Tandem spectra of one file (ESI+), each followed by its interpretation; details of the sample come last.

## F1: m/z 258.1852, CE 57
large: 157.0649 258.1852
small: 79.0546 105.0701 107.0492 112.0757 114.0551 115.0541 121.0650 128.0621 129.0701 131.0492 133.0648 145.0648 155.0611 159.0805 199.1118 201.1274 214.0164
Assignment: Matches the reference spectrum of Dextrorphan. Formula C17H23NO, ion [M+H]+, structure CN1CCC23CCCCC2C1Cc1ccc(O)cc13. Compound class: Alkaloids and derivatives / Morphinans. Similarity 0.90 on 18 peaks. It comes off at 85 s.
Assigned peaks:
- 258.1852 = C17H24NO+ (precursor)
- 201.1274 = C14H17O+ (loss of C3H7N)
- 199.1118 = C14H15O+ (loss of C3H9N)
- 159.0805 = C11H11O+ (loss of C6H13N)
- 157.0649 = C11H9O+
- 145.0648 = C10H9O+
- 133.0648 = C9H9O+
- 131.0492 = C9H7O+
- 129.0701 = C10H9+
- 121.0650 = C8H9O+
- 115.0541 = C9H7+
- 107.0492 = C7H7O+ hydroxybenzyl
- 105.0701 = C8H9+

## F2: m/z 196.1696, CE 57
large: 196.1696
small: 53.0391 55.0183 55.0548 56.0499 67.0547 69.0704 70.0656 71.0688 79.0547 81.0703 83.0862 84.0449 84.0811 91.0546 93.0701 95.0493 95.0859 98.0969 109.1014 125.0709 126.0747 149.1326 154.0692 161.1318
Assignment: C12H22NO+; most likely C12H21NO as [M+H]+. No structure assigned. Confidence 0.73. It comes off at 85 s.
Assigned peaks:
- 196.1696 = C12H22NO+ (precursor)
- 149.1326 = C11H17+ (loss of CH5NO)
- 109.1014 = C8H13+ (loss of C4H9NO)
- 98.0969 = C6H12N+ (loss of C6H10O)
- 95.0859 = C7H11+
- 95.0493 = C6H7O+
- 93.0701 = C7H9+
- 91.0546 = C7H7+
- 84.0811 = C5H10N+
- 84.0449 = C4H6NO+
- 83.0862 = C6H11+
- 81.0703 = C6H9+
- 79.0547 = C6H7+
- 70.0656 = C4H8N+
- 69.0704 = C5H9+
- 67.0547 = C5H7+
- 56.0499 = C3H6N+
- 55.0548 = C4H7+
- 55.0183 = C3H3O+
- 53.0391 = C4H5+
Candidates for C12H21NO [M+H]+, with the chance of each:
- 5-[(E)-oct-1-enyl]pyrrolidin-2-one, CCCCCCC=CC1CCC(=O)N1 (16%)
- none of these (84%)

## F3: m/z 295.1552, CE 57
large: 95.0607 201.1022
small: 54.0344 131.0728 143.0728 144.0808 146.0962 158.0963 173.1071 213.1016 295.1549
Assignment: Level 2: alosetron | C17H18N4O | [M+H]+ | Cc1[nH]cnc1CN1CCc2c(c3ccccc3n2C)C1=O. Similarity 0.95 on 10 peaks. It comes off at 85 s.
Assigned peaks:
- 295.1549 = C17H19N4O+ (precursor)
- 201.1022 = C12H13N2O+ (*N1CCc2c(c3ccccc3n2C)C1=O)
- 173.1071 = C11H13N2+
- 158.0963 = C11H12N+
- 146.0962 = C10H12N+
- 144.0808 = C10H10N+
- 143.0728 = C10H9N+•
- 95.0607 = C5H7N2+ (*Cc1nc[nH]c1C)
- 54.0344 = C3H4N+

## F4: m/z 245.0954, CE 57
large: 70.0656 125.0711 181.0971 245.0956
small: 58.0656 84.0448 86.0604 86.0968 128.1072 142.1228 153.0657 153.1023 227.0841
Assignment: C10H17N2O3S+; most likely C10H16N2O3S as [M+H]+. No structure assigned. Confidence 0.97. It comes off at 85 s.
Assigned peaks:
- 245.0956 = C10H17N2O3S+ (precursor)
- 181.0971 = C9H13N2O2+ (loss of CH4OS)
- 153.1023 = C8H13N2O+ (loss of C2H4O2S)
- 153.0657 = C7H9N2O2+ (loss of C3H8OS)
- 128.1072 = C7H14NO+
- 125.0711 = C6H9N2O+
- 86.0968 = C5H12N+
- 86.0604 = C4H8NO+
- 84.0448 = C4H6NO+
- 70.0656 = C4H8N+
- 58.0656 = C3H8N+
Candidates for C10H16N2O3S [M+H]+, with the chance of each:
- Cyclo(L-Pro-OMet), C[S+]([O-])CCC1NC(=O)C2CCCN2C1=O (49%)
- none of these (51%)

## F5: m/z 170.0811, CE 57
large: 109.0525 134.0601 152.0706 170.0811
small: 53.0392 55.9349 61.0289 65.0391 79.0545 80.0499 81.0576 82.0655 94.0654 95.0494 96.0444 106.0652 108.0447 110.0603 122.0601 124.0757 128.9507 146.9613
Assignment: C8H12NO3+; most likely C8H11NO3 as [M+H]+. No structure assigned. Likely class: Pyridines and derivatives. Confidence 0.96. It comes off at 86 s.
Assigned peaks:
- 170.0811 = C8H12NO3+ (precursor)
- 152.0706 = C8H10NO2+ (loss of H2O)
- 134.0601 = C8H8NO+ (loss of 2 H2O)
- 122.0601 = C7H8NO+ (loss of CH4O2)
- 110.0603 = C6H8NO+ (loss of C2H4O2)
- 109.0525 = C6H7NO+•
- 108.0447 = C6H6NO+ (loss of C2H6O2)
- 106.0652 = C7H8N+ (loss of CH2O2 + H2O)
- 95.0494 = C6H7O+ (loss of C2H5NO2)
- 94.0654 = C6H8N+ (loss of C2H4O3)
- 82.0655 = C5H8N+ (loss of C3H4O3)
- 80.0499 = C5H6N+ (loss of C3H6O3)
- 79.0545 = C6H7+ (loss of C2H5NO3)
- 61.0289 = C2H5O2+
Candidates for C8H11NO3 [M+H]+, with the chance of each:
- pyridoxine, Cc1ncc(CO)c(CO)c1O (37%)
- none of these (63%)

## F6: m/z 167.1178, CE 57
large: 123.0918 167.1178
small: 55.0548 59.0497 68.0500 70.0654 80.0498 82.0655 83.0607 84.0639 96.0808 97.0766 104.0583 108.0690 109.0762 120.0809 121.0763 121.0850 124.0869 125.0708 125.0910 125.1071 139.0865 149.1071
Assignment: Composition C9H15N2O+; not identified further. Confidence 0.99. It comes off at 86 s.
Assigned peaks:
- 167.1178 = C9H15N2O+ (precursor)
- 149.1071 = C9H13N2+ (loss of H2O)
- 139.0865 = C7H11N2O+ (loss of C2H4)
- 125.0708 = C6H9N2O+ (loss of C3H6)
- 123.0918 = C7H11N2+ (loss of C2H4O)
- 121.0763 = C7H9N2+ (loss of C2H6O)
- 109.0762 = C6H9N2+ (loss of C3H6O)
- 82.0655 = C5H8N+ (loss of C4H7NO)
- 80.0498 = C5H6N+ (loss of C4H9NO)
- 70.0654 = C4H8N+ (loss of C5H7NO)
- 68.0500 = C4H6N+ (loss of C5H9NO)
- 59.0497 = C3H7O+
- 55.0548 = C4H7+

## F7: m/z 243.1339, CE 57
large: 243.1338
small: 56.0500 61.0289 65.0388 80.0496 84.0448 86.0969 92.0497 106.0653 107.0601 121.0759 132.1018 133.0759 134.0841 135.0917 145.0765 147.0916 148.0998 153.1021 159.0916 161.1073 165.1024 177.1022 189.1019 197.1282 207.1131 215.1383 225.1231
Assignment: C11H19N2O4+; most likely C11H18N2O4 as [M+H]+. No structure assigned. Confidence 0.98. It comes off at 87 s.
Assigned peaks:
- 243.1338 = C11H19N2O4+ (precursor)
- 225.1231 = C11H17N2O3+ (loss of H2O)
- 207.1131 = C11H15N2O2+ (loss of 2 H2O)
- 197.1282 = C10H17N2O2+ (loss of CH2O2)
- 189.1019 = C11H13N2O+ (loss of 3 H2O)
- 177.1022 = C10H13N2O+ (loss of CH6O3)
- 165.1024 = C9H13N2O+ (loss of C2H6O3)
- 161.1073 = C10H13N2+ (loss of CH6O4)
- 159.0916 = C10H11N2+ (loss of CH8O4)
- 153.1021 = C8H13N2O+ (loss of C3H6O3)
- 148.0998 = C9H12N2+•
- 147.0916 = C9H11N2+ (loss of C2H8O4)
- 145.0765 = C9H9N2+ (loss of C2H10O4)
- 135.0917 = C8H11N2+
- 134.0841 = C8H10N2+•
- 133.0759 = C8H9N2+
- 132.1018 = C6H14NO2+
- 121.0759 = C7H9N2+
- 107.0601 = C6H7N2+
- 106.0653 = C7H8N+
- 92.0497 = C6H6N+
- 86.0969 = C5H12N+
- 84.0448 = C4H6NO+
- 80.0496 = C5H6N+
- 65.0388 = C5H5+
- 61.0289 = C2H5O2+
- 56.0500 = C3H6N+
Candidates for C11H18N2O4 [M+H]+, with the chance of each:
- OCCc1cnc(CC(O)CO)c(CCO)n1 (in silico) (5%)
- OCCCc1cnc(CC(O)C(O)CO)cn1 (in silico) (3%)
- OCCc1ncc(CC(O)CO)nc1CCO (in silico) (3%)
- OCC(O)CCc1cnc(CC(O)CO)cn1 (in silico) (3%)
- none of these (86%)

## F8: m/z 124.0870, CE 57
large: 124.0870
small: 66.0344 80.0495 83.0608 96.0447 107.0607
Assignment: Composition C6H10N3+; not identified further. Confidence 0.99. It comes off at 87 s.
Assigned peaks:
- 124.0870 = C6H10N3+ (precursor)
- 107.0607 = C6H7N2+ (loss of NH3)
- 83.0608 = C4H7N2+ (loss of C2H3N)
- 80.0495 = C5H6N+ (loss of CH4N2)
- 66.0344 = C4H4N+ (loss of C2H6N2)

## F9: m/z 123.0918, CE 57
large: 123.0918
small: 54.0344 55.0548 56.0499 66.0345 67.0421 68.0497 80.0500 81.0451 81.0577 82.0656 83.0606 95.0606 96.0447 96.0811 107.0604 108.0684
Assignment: Composition C7H11N2+; not identified further. Likely class: Diazines. Confidence 1.00. It comes off at 87 s.
Assigned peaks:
- 123.0918 = C7H11N2+ (precursor)
- 108.0684 = C6H8N2+•
- 107.0604 = C6H7N2+ (loss of CH4)
- 96.0811 = C6H10N+ (loss of HCN)
- 95.0606 = C5H7N2+ (loss of C2H4)
- 83.0606 = C4H7N2+ (loss of C3H4)
- 82.0656 = C5H8N+ (loss of C2H3N)
- 81.0451 = C4H5N2+ (loss of C3H6)
- 80.0500 = C5H6N+ (loss of C2H5N)
- 68.0497 = C4H6N+ (loss of C3H5N)
- 66.0345 = C4H4N+ (loss of C3H7N)
- 56.0499 = C3H6N+ (loss of C4H5N)
- 55.0548 = C4H7+ (loss of C3H4N2)
- 54.0344 = C3H4N+ (loss of C4H7N)

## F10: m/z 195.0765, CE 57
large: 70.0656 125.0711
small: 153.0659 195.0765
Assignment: Composition C9H11N2O3+; not identified further. Confidence 1.00. It comes off at 87 s.
Assigned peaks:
- 195.0765 = C9H11N2O3+ (precursor)
- 153.0659 = C7H9N2O2+ (loss of C2H2O)
- 125.0711 = C6H9N2O+ (loss of C3H2O2)
- 70.0656 = C4H8N+

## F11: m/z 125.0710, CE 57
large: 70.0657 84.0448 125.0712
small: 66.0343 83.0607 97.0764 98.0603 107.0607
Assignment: Composition C6H9N2O+; not identified further. Possibly formed in the source. Confidence 1.00. It comes off at 88 s.
Assigned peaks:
- 125.0712 = C6H9N2O+ (precursor)
- 107.0607 = C6H7N2+ (loss of H2O)
- 97.0764 = C5H9N2+ (loss of CO)
- 84.0448 = C4H6NO+ (loss of C2H3N)
- 83.0607 = C4H7N2+ (loss of C2H2O)
- 70.0657 = C4H8N+ (loss of C2HNO)

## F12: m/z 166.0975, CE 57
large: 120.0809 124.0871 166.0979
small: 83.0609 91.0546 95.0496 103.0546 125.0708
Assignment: C8H12N3O+; most likely C8H11N3O as [M+H]+. No structure assigned. Confidence 0.82. It comes off at 88 s.
Assigned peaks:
- 166.0979 = C8H12N3O+ (precursor)
- 125.0708 = C6H9N2O+ (loss of C2H3N)
- 124.0871 = C6H10N3+ (loss of C2H2O)
- 83.0609 = C4H7N2+ (loss of C4H5NO)
Candidates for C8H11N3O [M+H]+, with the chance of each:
- N-(4,6-dimethylpyrimidin-2-yl)acetamide, CC(=O)Nc1nc(C)cc(C)n1 (10%)
- none of these (90%)

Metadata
Instrument: Thermo Q Exactive HF hybrid Orbitrap
Sample metadata: run type: pooled QC; chromatography: HILIC; ACQUITY UPLC BEH Amide (150 x 2.1mm,1.7um); material: Media; sample source: bacterial growth media; factor: Pool
Title: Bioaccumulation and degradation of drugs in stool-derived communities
